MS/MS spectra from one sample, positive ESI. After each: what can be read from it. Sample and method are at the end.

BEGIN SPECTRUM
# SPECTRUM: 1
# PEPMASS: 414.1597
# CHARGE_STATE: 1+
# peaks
    85.029 : 7 "C4H5O2+"
    90.056 : 11 "C3H8NO2+"
    102.056 : 8 "C4H8NO2+"
    132.066 : 15 "C5H10NO3+"
    150.077 : 9 "C5H12NO4+"
    168.066 : 8 "C8H10NO3+"
    174.896 : 10
    196.878 : 9
    216.087 : 27 "C9H14NO5+"
    234.098 : 47 "C9H16NO6+"
    246.098 : 9 "C10H16NO6+"
    252.109 : 7 "C9H18NO7+"
    264.108 : 29 "C10H18NO7+"
    282.121 : 7
    360.129 : 11
    378.140 : 38 "C15H24NO10+ loss of 2 H2O"
    396.151 : 100 "C15H26NO11+ loss of H2O"
    414.161 : 45 "C15H28NO12+ (precursor)"
END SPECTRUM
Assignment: C15H28NO12+; most likely C15H27NO12 as [M+H]+. No structure assigned. RT = 1.4 min

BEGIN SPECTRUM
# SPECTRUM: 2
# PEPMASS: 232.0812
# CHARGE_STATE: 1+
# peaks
    60.056 : 11
    88.040 : 32 "C3H6NO2+"
    97.029 : 100 "C5H5O2+"
    100.040 : 12 "C4H6NO2+"
    112.040 : 13 "C5H6NO2+"
    126.055 : 11 "C6H8NO2+"
    128.071 : 11 "C6H10NO2+"
    138.055 : 22 "C7H8NO2+ loss of C2H6O4"
    142.050 : 18 "C6H8NO3+ loss of C3H6O3"
    143.058 : 40
    156.066 : 12 "C7H10NO3+ loss of C2H4O3"
    168.066 : 12 "C8H10NO3+ loss of CH2O2 + H2O"
    172.061 : 26 "C7H10NO4+ loss of C2H4O2"
    184.061 : 37 "C8H10NO4+ loss of CH4O2"
    186.076 : 21 "C8H12NO4+ loss of CH2O2"
    196.061 : 10 "C9H10NO4+ loss of 2 H2O"
    214.072 : 29 "C9H12NO5+ loss of H2O"
    232.083 : 79 "C9H14NO6+ (precursor)"
END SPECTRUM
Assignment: The ion is C9H14NO6+. RT = 1.4 min

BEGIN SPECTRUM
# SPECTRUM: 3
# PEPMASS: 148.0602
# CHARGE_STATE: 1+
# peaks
    56.050 : 6 "C3H6N+ loss of C2H4O4"
    74.061 : 2
    84.045 : 100 "C4H6NO+ loss of CH2O2 + H2O"
    88.040 : 3
    102.056 : 64 "C4H8NO2+ loss of CH2O2"
    130.050 : 39 "C5H8NO3+ loss of H2O"
    148.061 : 13 "C5H10NO4+ (precursor)"
END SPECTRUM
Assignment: [M+H]+ of glutamic acid (C5H9NO4); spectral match. NC(CCC(=O)O)C(=O)O. RT = 1.4 min

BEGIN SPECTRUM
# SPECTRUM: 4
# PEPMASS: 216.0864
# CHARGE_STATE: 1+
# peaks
    97.029 : 87 "C5H5O2+"
    98.061 : 4 "C5H8NO+"
    110.061 : 3
    112.040 : 18 "C5H6NO2+"
    122.060 : 19 "C7H8NO+ loss of C2H6O4"
    124.076 : 5 "C7H10NO+ loss of C2H4O4"
    126.055 : 12 "C6H8NO2+ loss of C3H6O3"
    127.039 : 2
    140.071 : 8 "C7H10NO2+ loss of C2H4O3"
    143.058 : 74
    144.066 : 4 "C6H10NO3+ loss of C3H4O2"
    152.071 : 10 "C8H10NO2+ loss of CH2O2 + H2O"
    156.066 : 3
    168.066 : 28 "C8H10NO3+ loss of CH4O2"
    170.082 : 64 "C8H12NO3+ loss of CH2O2"
    198.076 : 4 "C9H12NO4+ loss of H2O"
    199.108 : 2
    216.087 : 100 "C9H14NO5+ (precursor)"
END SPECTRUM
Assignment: The ion is C9H14NO5+. RT = 1.4 min

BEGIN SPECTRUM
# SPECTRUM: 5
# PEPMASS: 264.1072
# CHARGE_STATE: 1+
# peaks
    74.061 : 17 "C3H8NO+"
    88.040 : 10 "C3H6NO2+"
    97.029 : 19 "C5H5O2+"
    98.061 : 8 "C5H8NO+"
    102.056 : 21 "C4H8NO2+"
    120.066 : 39 "C4H10NO3+"
    127.039 : 12 "C6H7O3+"
    132.066 : 22 "C5H10NO3+"
    144.066 : 44 "C6H10NO3+"
    156.066 : 9 "C7H10NO3+"
    168.066 : 11 "C8H10NO3+ loss of C2H8O4"
    186.077 : 24 "C8H12NO4+ loss of C2H6O3"
    198.076 : 29 "C9H12NO4+ loss of CH6O3"
    200.092 : 14 "C9H14NO4+ loss of CH2O2 + H2O"
    218.103 : 24 "C9H16NO5+ loss of CH2O2"
    228.087 : 28 "C10H14NO5+ loss of 2 H2O"
    246.098 : 100 "C10H16NO6+ loss of H2O"
    264.108 : 73 "C10H18NO7+ (precursor)"
END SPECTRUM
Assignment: The ion is C10H18NO7+. RT = 1.4 min

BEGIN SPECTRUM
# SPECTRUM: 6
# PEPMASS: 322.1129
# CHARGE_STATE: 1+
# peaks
    140.071 : 16 "C7H10NO2+"
    172.061 : 5 "C7H10NO4+"
    190.071 : 10 "C7H12NO5+"
    194.082 : 8 "C10H12NO3+"
    196.061 : 3
    202.071 : 3
    214.072 : 3
    215.104 : 3
    226.072 : 4 "C10H12NO5+ loss of C2H8O4"
    240.087 : 14 "C11H14NO5+ loss of CH6O4"
    258.098 : 100 "C11H16NO6+ loss of CH2O2 + H2O"
    268.082 : 10 "C12H14NO6+ loss of 3 H2O"
    276.109 : 4
    286.093 : 72 "C12H16NO7+ loss of 2 H2O"
    286.126 : 3
    304.103 : 36 "C12H18NO8+ loss of H2O"
    305.137 : 4
    322.113 : 34 "C12H20NO9+ (precursor)"
END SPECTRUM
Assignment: The ion is C12H20NO9+. RT = 1.4 min

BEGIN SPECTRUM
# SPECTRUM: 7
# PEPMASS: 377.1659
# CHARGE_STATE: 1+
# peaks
    60.056 : 3
    84.081 : 3
    128.071 : 19 "C6H10NO2+"
    140.071 : 3
    168.077 : 3
    174.077 : 14 "C7H12NO4+"
    186.088 : 9 "C7H12N3O3+"
    188.090 : 6
    204.098 : 100 "C7H14N3O4+"
    216.099 : 6 "C8H14N3O4+"
    233.125 : 4 "C8H17N4O4+"
    256.130 : 6 "C11H18N3O4+"
    274.140 : 10 "C11H20N3O5+"
    276.064 : 4
    294.074 : 7
    359.156 : 22
    360.137 : 3
    377.167 : 90 "C14H25N4O8+ (precursor)"
END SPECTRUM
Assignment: C14H25N4O8+; most likely C14H24N4O8 as [M+H]+. No structure assigned. RT = 1.5 min

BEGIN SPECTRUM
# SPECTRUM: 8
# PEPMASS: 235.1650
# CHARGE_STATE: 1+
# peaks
    74.061 : 5 "C3H8NO+"
    90.056 : 16 "C3H8NO2+"
    91.059 : 8
    97.029 : 8 "C5H5O2+"
    98.032 : 9
    102.056 : 18 "C4H8NO2+"
    103.059 : 12
    118.087 : 100 "C5H12NO2+"
    127.039 : 3
    128.043 : 5
    143.058 : 4
    144.062 : 8
    162.072 : 4
    169.069 : 6
    171.085 : 11
    188.092 : 4
    189.096 : 25
    217.091 : 60
END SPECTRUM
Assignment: The ion is C10H23N2O4+. RT = 1.5 min

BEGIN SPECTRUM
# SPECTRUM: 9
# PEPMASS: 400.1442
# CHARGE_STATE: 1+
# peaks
    76.040 : 19 "C2H6NO2+"
    85.029 : 13 "C4H5O2+"
    88.040 : 25 "C3H6NO2+"
    97.029 : 12 "C5H5O2+"
    127.039 : 9 "C6H7O3+"
    145.050 : 13 "C6H9O4+"
    154.050 : 9 "C7H8NO3+"
    202.071 : 72 "C8H12NO5+"
    220.082 : 100 "C8H14NO6+"
    232.082 : 15 "C9H14NO6+"
    238.094 : 9
    250.093 : 29 "C9H16NO7+"
    256.082 : 9 "C11H14NO6+"
    303.033 : 45
    346.113 : 11
    364.122 : 21
    382.134 : 63
    400.143 : 15 "C14H26NO12+ (precursor)"
END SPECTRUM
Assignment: C14H26NO12+; most likely C14H25NO12 as [M+H]+. No structure assigned. RT = 1.5 min

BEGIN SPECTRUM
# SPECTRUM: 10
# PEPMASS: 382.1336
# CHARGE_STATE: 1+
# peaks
    76.040 : 27 "C2H6NO2+"
    85.029 : 21 "C4H5O2+"
    88.040 : 32 "C3H6NO2+"
    97.029 : 28 "C5H5O2+"
    127.039 : 15 "C6H7O3+"
    145.050 : 13 "C6H9O4+"
    154.050 : 17 "C7H8NO3+"
    196.061 : 28 "C9H10NO4+"
    202.071 : 96 "C8H12NO5+"
    220.082 : 100 "C8H14NO6+"
    232.082 : 11 "C9H14NO6+"
    250.093 : 13 "C9H16NO7+"
    256.082 : 16 "C11H14NO6+"
    302.088 : 18 "C12H16NO8+ loss of C2H8O3"
    328.103 : 14
    346.113 : 72
    364.122 : 47
    382.135 : 44 "C14H24NO11+ (precursor)"
END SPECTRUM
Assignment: The ion is C14H24NO11+. RT = 1.5 min

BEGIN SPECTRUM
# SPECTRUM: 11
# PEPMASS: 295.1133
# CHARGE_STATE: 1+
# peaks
    87.056 : 6 "C3H7N2O+"
    88.040 : 9 "C3H6NO2+"
    97.029 : 15 "C5H5O2+"
    116.035 : 6 "C4H6NO3+"
    127.039 : 13 "C6H7O3+"
    128.035 : 8 "C5H6NO3+"
    134.045 : 51 "C4H8NO4+"
    143.058 : 10
    146.045 : 37 "C5H8NO4+"
    194.045 : 17 "C9H8NO4+"
    211.072 : 35 "C9H11N2O4+ loss of CH8O4"
    212.056 : 41 "C9H10NO5+ loss of CH9NO3"
    214.071 : 5 "C9H12NO5+ loss of CH7NO3"
    232.082 : 14 "C9H14NO6+ loss of CH5NO2"
    242.066 : 7 "C10H12NO6+ loss of 2 H2O + NH3"
    259.093 : 19 "C10H15N2O6+ loss of 2 H2O"
    260.077 : 100 "C10H14NO7+ loss of H2O + NH3"
    278.088 : 55 "C10H16NO8+ loss of NH3"
END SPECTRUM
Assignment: C10H19N2O8+; most likely C10H18N2O8 as [M+H]+. No structure assigned. RT = 1.5 min.
Ranked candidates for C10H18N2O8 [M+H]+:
Fructose-asparagine, NC(=O)CC(NCC(=O)C(O)C(O)C(O)CO)C(=O)O, p=11%
other, p=89%

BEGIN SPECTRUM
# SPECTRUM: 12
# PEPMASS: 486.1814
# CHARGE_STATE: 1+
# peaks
    85.029 : 12 "C4H5O2+"
    127.039 : 9 "C6H7O3+"
    144.066 : 17 "C6H10NO3+"
    145.050 : 8 "C6H9O4+"
    162.076 : 34 "C6H12NO4+"
    174.077 : 12 "C7H12NO4+"
    198.076 : 7 "C9H12NO4+"
    240.087 : 12 "C11H14NO5+"
    258.097 : 7 "C11H16NO6+"
    270.098 : 10
    288.109 : 36 "C12H18NO7+"
    306.119 : 83 "C12H20NO8+"
    324.130 : 37 "C12H22NO9+"
    348.129 : 9 "C14H22NO9+"
    432.152 : 22 "C18H26NO11+ loss of 3 H2O"
    450.162 : 67 "C18H28NO12+ loss of 2 H2O"
    468.172 : 100 "C18H30NO13+ loss of H2O"
    486.182 : 45 "C18H32NO14+ (precursor)"
END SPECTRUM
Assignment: The ion is C18H32NO14+. RT = 1.5 min

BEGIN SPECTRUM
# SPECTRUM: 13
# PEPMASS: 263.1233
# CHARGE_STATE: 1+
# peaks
    74.061 : 20 "C3H8NO+"
    97.029 : 30 "C5H5O2+"
    98.061 : 16 "C5H8NO+"
    102.056 : 32 "C4H8NO2+"
    120.066 : 47 "C4H10NO3+"
    127.039 : 18 "C6H7O3+"
    132.066 : 27 "C5H10NO3+"
    142.087 : 28 "C7H12NO2+"
    144.066 : 61 "C6H10NO3+"
    156.066 : 13 "C7H10NO3+"
    186.076 : 36 "C8H12NO4+ loss of C2H7NO2"
    198.076 : 32 "C9H12NO4+ loss of CH7NO2"
    200.092 : 19 "C9H14NO4+ loss of CH5NO2"
    202.071 : 15 "C8H12NO5+ loss of C2H7NO"
    218.103 : 22 "C9H16NO5+ loss of CH3NO"
    228.087 : 15 "C10H14NO5+ loss of H2O + NH3"
    246.098 : 100 "C10H16NO6+ loss of NH3"
    263.124 : 19 "C10H19N2O6+ (precursor)"
END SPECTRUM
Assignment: The ion is C10H19N2O6+. RT = 1.5 min.
Ranked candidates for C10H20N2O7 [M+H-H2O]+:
CC(O)C(NC1OC(CO)C(O)C(O)C1N)C(=O)O, p=26%
other, p=74%

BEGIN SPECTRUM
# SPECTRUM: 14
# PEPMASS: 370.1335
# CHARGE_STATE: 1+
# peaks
    73.029 : 12 "C3H5O2+"
    76.040 : 15 "C2H6NO2+"
    88.040 : 19 "C3H6NO2+"
    97.029 : 10 "C5H5O2+"
    162.077 : 17 "C6H12NO4+"
    190.072 : 13 "C7H12NO5+"
    190.107 : 10 "C8H16NO4+"
    202.072 : 51 "C8H12NO5+"
    208.082 : 30 "C7H14NO6+"
    208.118 : 17 "C8H18NO5+"
    220.082 : 100 "C8H14NO6+"
    226.071 : 23 "C10H12NO5+"
    238.093 : 27 "C8H16NO7+"
    244.082 : 11 "C10H14NO6+"
    308.209 : 22
    316.103 : 12 "C13H18NO8+ loss of 3 H2O"
    334.113 : 29
    352.122 : 80
END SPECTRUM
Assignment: C13H24NO11+; most likely C13H23NO11 as [M+H]+. No structure assigned. RT = 1.5 min

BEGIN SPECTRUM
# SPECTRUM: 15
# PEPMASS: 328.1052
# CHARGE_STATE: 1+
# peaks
    70.066 : 9 "C4H8N+"
    84.082 : 9 "C5H10N+"
    99.045 : 14 "C5H7O2+"
    116.071 : 10 "C5H10NO2+"
    149.027 : 17 "C5H9O3S+"
    152.034 : 14 "C7H6NO3+"
    156.078 : 10
    166.054 : 22 "C5H12NO3S+"
    166.086 : 14 "C9H12NO2+"
    180.066 : 50 "C9H10NO3+"
    182.046 : 8 "C8H8NO4+"
    184.097 : 7 "C9H14NO3+"
    210.077 : 81 "C10H12NO4+"
    226.053 : 10 "C10H12NO3S+"
    228.087 : 26 "C10H14NO5+"
    244.064 : 100 "C10H14NO4S+ loss of CH8O4"
    274.075 : 15 "C11H16NO5S+ loss of 3 H2O"
    292.086 : 18 "C11H18NO6S+ loss of 2 H2O"
END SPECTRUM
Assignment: C11H22NO8S+; most likely C11H21NO8S as [M+H]+. No structure assigned. RT = 1.5 min.
Ranked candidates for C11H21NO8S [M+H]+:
CS(=O)CCC(NCC(=O)C(O)C(O)C(O)CO)C(=O)O (in silico), p=13%
other, p=87%

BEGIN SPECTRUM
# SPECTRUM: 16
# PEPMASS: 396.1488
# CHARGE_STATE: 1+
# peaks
    69.034 : 3
    85.029 : 17 "C4H5O2+"
    90.056 : 23 "C3H8NO2+"
    97.029 : 12 "C5H5O2+"
    102.056 : 19 "C4H8NO2+"
    127.039 : 11 "C6H7O3+"
    143.058 : 4
    145.050 : 7 "C6H9O4+"
    168.066 : 16 "C8H10NO3+"
    170.081 : 5 "C8H12NO3+"
    188.092 : 20 "C8H14NO4+"
    206.103 : 4
    216.087 : 85 "C9H14NO5+"
    234.098 : 100 "C9H16NO6+"
    264.108 : 3
    360.130 : 12 "C15H22NO9+ loss of 2 H2O"
    378.140 : 11 "C15H24NO10+ loss of H2O"
    396.150 : 10 "C15H26NO11+ (precursor)"
END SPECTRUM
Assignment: The ion is C15H26NO11+. RT = 1.5 min

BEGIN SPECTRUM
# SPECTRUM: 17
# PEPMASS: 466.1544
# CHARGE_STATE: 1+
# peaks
    85.029 : 10 "C4H5O2+"
    97.029 : 4 "C5H5O2+"
    127.039 : 4 "C6H7O3+"
    145.050 : 4
    154.050 : 4
    168.066 : 5 "C8H10NO3+"
    174.056 : 5 "C10H8NO2+"
    192.066 : 4
    204.066 : 4
    220.061 : 8 "C11H10NO4+"
    232.061 : 6 "C12H10NO4+"
    250.071 : 17 "C12H12NO5+"
    268.082 : 37 "C12H14NO6+"
    286.093 : 100 "C12H16NO7+"
    304.104 : 50 "C12H18NO8+"
    368.111 : 12 "C17H20O9+•"
    448.143 : 10
    466.159 : 11 "C18H28NO13+ (precursor)"
END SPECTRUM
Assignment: The ion is C18H28NO13+. RT = 1.5 min

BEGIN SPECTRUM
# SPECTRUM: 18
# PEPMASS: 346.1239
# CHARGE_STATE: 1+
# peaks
    95.061 : 10 "C5H7N2+"
    103.040 : 10 "C4H7O3+"
    110.072 : 17 "C5H8N3+"
    149.045 : 10 "C5H9O5+"
    156.077 : 54 "C6H10N3O2+"
    168.078 : 10 "C7H10N3O2+"
    184.072 : 58 "C7H10N3O3+"
    190.098 : 100 "C10H12N3O+"
    220.109 : 25 "C11H14N3O2+"
    236.104 : 19 "C11H14N3O3+"
    238.119 : 48 "C11H16N3O3+"
    254.114 : 57 "C11H16N3O4+ loss of C2H4O4"
    256.130 : 10 "C11H18N3O4+ loss of C2H2O4"
    264.098 : 10 "C12H14N3O4+ loss of CH6O4"
    282.109 : 35 "C12H16N3O5+ loss of CH2O2 + H2O"
    300.120 : 14 "C12H18N3O6+ loss of CH2O2"
    310.103 : 19
    328.109 : 35
END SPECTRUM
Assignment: Level 4: C13H19N3O8 | [M+H]+. RT = 1.5 min

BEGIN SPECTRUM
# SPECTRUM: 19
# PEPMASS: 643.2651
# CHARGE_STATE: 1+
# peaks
    70.066 : 15 "C4H8N+"
    150.091 : 13 "C9H12NO+"
    180.103 : 14
    198.113 : 16
    204.098 : 55
    256.130 : 52
    260.113 : 27
    301.151 : 17
    319.162 : 68
    353.183 : 14
    383.193 : 15
    401.204 : 13
    418.184 : 16
    463.205 : 32
    481.215 : 45
    563.257 : 15
    625.258 : 57 "C33H37F3N4O3P+ loss of H2O"
    643.268 : 100 "C33H39F3N4O4P+ (precursor)"
END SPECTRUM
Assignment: Formula only (level 4): C33H38F3N4O4P, [M+H]+. RT = 1.5 min

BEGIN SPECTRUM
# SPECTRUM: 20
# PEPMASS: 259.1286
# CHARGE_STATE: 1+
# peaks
    97.029 : 100 "C5H5O2+"
    104.108 : 39 "C5H14NO+"
    105.111 : 53
    112.040 : 18 "C5H6NO2+"
    115.087 : 45 "C5H11N2O+"
    143.058 : 68
    154.050 : 20 "C7H8NO3+"
    166.050 : 38 "C8H8NO3+ loss of C3H11NO2"
    178.087 : 26 "C10H12NO2+ loss of CH7NO3"
    194.045 : 64
    196.061 : 13 "C9H10NO4+ loss of C2H9NO"
    200.056 : 20 "C8H10NO5+ loss of C3H9N"
    212.056 : 59
    213.124 : 25 "C10H17N2O3+ loss of CH2O2"
    214.072 : 17 "C9H12NO5+ loss of C2H7N"
    223.108 : 45 "C11H15N2O3+ loss of 2 H2O"
    241.118 : 14 "C11H17N2O4+ loss of H2O"
    259.129 : 99 "C11H19N2O5+ (precursor)"
END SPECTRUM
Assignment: The ion is C11H19N2O5+. RT = 1.5 min

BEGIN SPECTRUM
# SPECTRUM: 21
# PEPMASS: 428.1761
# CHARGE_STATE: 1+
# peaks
    73.029 : 16 "C3H5O2+"
    97.029 : 12 "C5H5O2+"
    116.071 : 31 "C5H10NO2+"
    134.045 : 31 "C4H8NO4+"
    144.066 : 14 "C6H10NO3+"
    146.045 : 16 "C5H8NO4+"
    212.056 : 29 "C9H10NO5+"
    230.103 : 28 "C10H16NO5+"
    248.114 : 100 "C10H18NO6+"
    260.077 : 93
    278.088 : 93 "C10H16NO8+"
    278.123 : 12
    288.110 : 13
    304.103 : 12
    306.119 : 40 "C12H20NO8+"
    374.147 : 20 "C16H24NO9+ loss of 3 H2O"
    392.158 : 49 "C16H26NO10+ loss of 2 H2O"
    410.168 : 98 "C16H28NO11+ loss of H2O"
END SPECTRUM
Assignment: C16H30NO12+; most likely C16H29NO12 as [M+H]+. No structure assigned. RT = 1.5 min

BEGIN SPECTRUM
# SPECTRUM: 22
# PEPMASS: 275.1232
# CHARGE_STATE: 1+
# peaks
    84.045 : 12 "C4H6NO+"
    89.072 : 14 "C3H9N2O+"
    97.029 : 9 "C5H5O2+"
    138.055 : 11 "C7H8NO2+"
    142.087 : 38 "C7H12NO2+"
    144.066 : 11 "C6H10NO3+"
    168.066 : 16 "C8H10NO3+"
    188.092 : 18 "C8H14NO4+ loss of C3H5NO2"
    210.077 : 19 "C10H12NO4+ loss of CH7NO2"
    211.080 : 41
    215.067 : 9 "C8H11N2O5+ loss of C3H8O"
    230.103 : 10 "C10H16NO5+ loss of CH3NO"
    239.103 : 9 "C11H15N2O4+ loss of 2 H2O"
    240.087 : 12 "C11H14NO5+ loss of H2O + NH3"
    257.083 : 17
    257.114 : 20 "C11H17N2O5+ loss of H2O"
    258.097 : 59 "C11H16NO6+ loss of NH3"
    275.124 : 100 "C11H19N2O6+ (precursor)"
END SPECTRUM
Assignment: The ion is C11H19N2O6+. RT = 1.5 min

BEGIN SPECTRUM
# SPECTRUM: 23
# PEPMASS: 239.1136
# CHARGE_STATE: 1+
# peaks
    89.060 : 3
    110.072 : 8 "C5H8N3+"
    114.055 : 4 "C5H8NO2+"
    122.072 : 5 "C6H8N3+"
    144.102 : 5 "C7H14NO2+ loss of C3HN3O"
    150.066 : 6 "C7H8N3O+ loss of C3H7NO2"
    166.062 : 7 "C7H8N3O2+ loss of C3H7NO"
    167.093 : 29 "C7H11N4O+ loss of C3H4O2"
    173.092 : 3
    178.062 : 5 "C8H8N3O2+ loss of C2H7NO"
    193.110 : 6 "C9H13N4O+ loss of CH2O2"
    194.048 : 3
    195.088 : 100 "C8H11N4O2+ loss of C2H4O"
    196.091 : 4
    211.120 : 4 "C9H15N4O2+ loss of CO"
    221.104 : 12 "C10H13N4O2+ loss of H2O"
    222.088 : 3
    239.115 : 97 "C10H15N4O3+ (precursor)"
END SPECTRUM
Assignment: C10H15N4O3+; most likely C10H14N4O3 as [M+H]+. No structure assigned. RT = 1.6 min.
Ranked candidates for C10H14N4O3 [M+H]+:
CC(O)C1NC(=O)C(Cc2cnc[nH]2)NC1=O (in silico), p=16%
other, p=84%

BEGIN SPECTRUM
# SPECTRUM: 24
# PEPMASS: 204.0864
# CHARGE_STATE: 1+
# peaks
    60.045 : 7 "C2H6NO+"
    60.056 : 13
    70.066 : 6 "C4H8N+"
    84.045 : 18 "C4H6NO+"
    85.029 : 5 "C4H5O2+"
    96.045 : 9 "C5H6NO+"
    97.029 : 6 "C5H5O2+"
    98.061 : 9 "C5H8NO+"
    114.056 : 7 "C5H8NO2+ loss of C3H6O3"
    126.055 : 51 "C6H8NO2+ loss of C2H6O3"
    127.040 : 6 "C6H7O3+ loss of C2H7NO2"
    128.071 : 48 "C6H10NO2+ loss of C2H4O3"
    138.055 : 94 "C7H8NO2+ loss of CH6O3"
    144.066 : 39 "C6H10NO3+ loss of C2H4O2"
    158.082 : 100 "C7H12NO3+ loss of CH2O2"
    168.065 : 17 "C8H10NO3+ loss of 2 H2O"
    186.074 : 15
    204.087 : 43 "C8H14NO5+ (precursor)"
END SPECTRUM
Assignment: The ion is C8H14NO5+. RT = 1.6 min

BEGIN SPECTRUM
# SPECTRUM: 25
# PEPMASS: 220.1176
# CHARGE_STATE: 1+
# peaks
    69.034 : 2
    74.061 : 2
    88.040 : 2
    88.076 : 29 "C4H10NO+"
    97.029 : 5 "C5H5O2+"
    112.076 : 2 "C6H10NO+"
    115.039 : 5
    124.076 : 4 "C7H10NO+ loss of C2H8O4"
    138.092 : 3 "C8H12NO+ loss of CH6O4"
    142.087 : 2 "C7H12NO2+ loss of C2H6O3"
    166.087 : 5 "C9H12NO2+ loss of 3 H2O"
    174.076 : 5
    174.113 : 2
    184.097 : 7 "C9H14NO3+ loss of 2 H2O"
    202.072 : 3
    202.108 : 78 "C9H16NO4+ loss of H2O"
    203.111 : 2
    220.119 : 100 "C9H18NO5+ (precursor)"
END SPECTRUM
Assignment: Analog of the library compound (CCNC(C=O)C(O)C(O)C(O)CO); mass difference +12.0000, +C. Likely C9H17NO5, observed as [M+H]+. The formula is firmer than the structure. RT = 1.6 min

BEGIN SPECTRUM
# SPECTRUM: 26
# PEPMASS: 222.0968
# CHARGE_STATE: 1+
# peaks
    60.045 : 6 "C2H6NO+"
    84.045 : 20 "C4H6NO+"
    98.061 : 5 "C5H8NO+"
    102.056 : 14 "C4H8NO2+"
    126.055 : 45 "C6H8NO2+ loss of C2H8O4"
    130.050 : 24 "C5H8NO3+ loss of C3H8O3"
    130.087 : 20 "C6H12NO2+ loss of C2H4O4"
    138.055 : 80 "C7H8NO2+ loss of CH8O4"
    144.066 : 25 "C6H10NO3+ loss of C2H6O3"
    146.082 : 8 "C6H12NO3+ loss of C2H4O3"
    158.081 : 18 "C7H12NO3+ loss of CH2O2 + H2O"
    168.066 : 23 "C8H10NO3+ loss of 3 H2O"
    176.057 : 5 "C6H10NO5+ loss of C2H6O"
    176.092 : 100 "C7H14NO4+ loss of CH2O2"
    186.077 : 20 "C8H12NO4+ loss of 2 H2O"
    204.087 : 25 "C8H14NO5+ loss of H2O"
    204.113 : 6
    222.098 : 26 "C8H16NO6+ (precursor)"
END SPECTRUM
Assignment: C8H16NO6+; most likely C8H15NO6 as [M+H]+. No structure assigned. RT = 1.6 min

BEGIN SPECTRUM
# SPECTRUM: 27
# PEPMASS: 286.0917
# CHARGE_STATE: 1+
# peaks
    57.034 : 6 "C3H5O+"
    75.045 : 6 "C3H7O2+"
    93.055 : 19 "C3H9O3+"
    97.029 : 5 "C5H5O2+"
    124.040 : 15 "C6H6NO2+"
    141.019 : 12 "C6H5O4+"
    166.050 : 4 "C8H8NO3+"
    186.076 : 6 "C8H12NO4+"
    192.066 : 5 "C10H10NO3+ loss of C2H6O4"
    196.061 : 4 "C9H10NO4+ loss of C3H6O3"
    204.066 : 4 "C11H10NO3+ loss of CH6O4"
    208.061 : 6 "C10H10NO4+ loss of C2H6O3"
    220.061 : 6 "C11H10NO4+ loss of CH6O3"
    232.061 : 7 "C12H10NO4+ loss of 3 H2O"
    240.086 : 4
    250.071 : 9 "C12H12NO5+ loss of 2 H2O"
    268.082 : 22 "C12H14NO6+ loss of H2O"
    286.093 : 100 "C12H16NO7+ (precursor)"
END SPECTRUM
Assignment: The ion is C12H16NO7+. RT = 1.6 min

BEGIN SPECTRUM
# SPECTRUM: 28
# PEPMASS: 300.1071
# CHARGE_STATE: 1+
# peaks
    57.034 : 8 "C3H5O+"
    61.029 : 4 "C2H5O2+"
    69.034 : 5 "C4H5O+"
    73.029 : 28 "C3H5O2+"
    85.029 : 9 "C4H5O2+"
    97.029 : 33 "C5H5O2+"
    115.040 : 31 "C5H7O3+"
    133.050 : 16 "C5H9O4+"
    150.077 : 6 "C5H12NO4+"
    184.064 : 5
    185.068 : 5 "C8H11NO4+•"
    211.061 : 14 "C10H11O5+ loss of C3H7NO2"
    211.108 : 6
    229.071 : 6 "C10H13O6+ loss of C3H5NO"
    240.087 : 4
    254.114 : 7
    282.099 : 6 "C13H16NO6+ loss of H2O"
    300.108 : 100 "C13H18NO7+ (precursor)"
END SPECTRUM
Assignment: Ion formula probably C13H18NO7+. RT = 1.6 min

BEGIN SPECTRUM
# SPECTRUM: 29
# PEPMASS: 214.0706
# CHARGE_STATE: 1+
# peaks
    97.029 : 2
    124.076 : 2
    142.087 : 1
    143.058 : 2
    154.087 : 2
    166.087 : 4
    168.066 : 71 "C8H10NO3+ loss of CH2O2"
    169.070 : 2
    186.077 : 9 "C8H12NO4+ loss of CO"
    196.061 : 5 "C9H10NO4+ loss of H2O"
    196.096 : 3
    214.071 : 100 "C9H12NO5+ (precursor)"
END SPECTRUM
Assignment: The ion is C9H12NO5+. RT = 1.6 min

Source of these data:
Source given for the study: cereal vinegar sediment (food)
MS platform: Q Exactive HF-X
Preparation in this study: 100 mg sediment extracted with 80% methanol containing 2-chlorophenylalanine, bead grinding, ultrasonication, centrifugation, 0.22 um filtration. Vanquish UHPLC, HSS T3 column, Q Exactive HF-X, positive mode, DDA HCD.
Run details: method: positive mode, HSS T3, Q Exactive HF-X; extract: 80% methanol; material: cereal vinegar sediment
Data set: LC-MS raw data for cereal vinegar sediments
